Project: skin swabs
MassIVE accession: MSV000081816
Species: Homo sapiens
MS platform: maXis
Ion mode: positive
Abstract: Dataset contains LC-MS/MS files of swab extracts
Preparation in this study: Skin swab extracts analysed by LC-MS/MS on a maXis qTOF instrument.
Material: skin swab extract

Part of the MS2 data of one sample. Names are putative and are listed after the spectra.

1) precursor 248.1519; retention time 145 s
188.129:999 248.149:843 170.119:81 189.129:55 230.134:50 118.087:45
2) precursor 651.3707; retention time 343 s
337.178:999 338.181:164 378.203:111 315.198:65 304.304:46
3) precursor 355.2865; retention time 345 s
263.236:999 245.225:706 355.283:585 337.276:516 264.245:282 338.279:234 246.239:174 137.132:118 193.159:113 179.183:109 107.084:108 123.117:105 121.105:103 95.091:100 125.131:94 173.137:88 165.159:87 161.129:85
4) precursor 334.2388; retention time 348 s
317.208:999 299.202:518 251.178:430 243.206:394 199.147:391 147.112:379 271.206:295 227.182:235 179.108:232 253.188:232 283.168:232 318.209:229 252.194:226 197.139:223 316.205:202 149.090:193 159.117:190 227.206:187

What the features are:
1 (248.1519): C11H22NO5+; most likely C11H21NO5 as [M+H]+. No structure assigned.
Possible structures for C11H21NO5 [M+H]+ (probability): 3-[(2,4-dihydroxy-3,3-dimethylbutanoyl)amino]propyl acetate, CC(=O)OCCCNC(=O)C(O)C(C)(C)CO, p=0.16; CC(=O)OCC(C)(C)C(O)C(=O)NCCCO (in silico), p=0.04; something else, p=0.80
Annotated peaks: 118.087 C5H12NO2+; 170.119 C9H16NO2+ loss of C2H6O3; 188.129 C9H18NO3+ loss of C2H4O2; 248.149 C11H22NO5+ precursor
2 (651.3707): Composition C40H52NaO6+; not identified further. Likely class: Prenol lipids.
Annotated peaks: 315.198 C20H27O3+
3 (355.2865): Lipid MG 18:2 (C21H38O4, [M+H]+); chains and positions are not fixed.
Annotated peaks: 107.084 C8H11+; 123.117 C9H15+; 125.131 C9H17+; 137.132 C10H17+; 193.159 C13H21O+; 245.225 C18H29+; 263.236 C18H31O+ loss of C3H8O3; 337.276 C21H37O3+ loss of H2O; 355.283 C21H39O4+ precursor
4 (334.2388): Composition C20H32NO3+; not identified further.
Annotated peaks: 159.117 C12H15+; 179.108 C11H15O2+; 199.147 C15H19+; 227.182 C17H23+; 251.178 C19H23+ loss of CH9NO3; 252.194 C15H26NO2+ loss of C5H6O; 271.206 C19H27O+ loss of CH5NO2; 299.202 C20H27O2+ loss of H2O + NH3; 317.208 C20H29O3+ loss of NH3
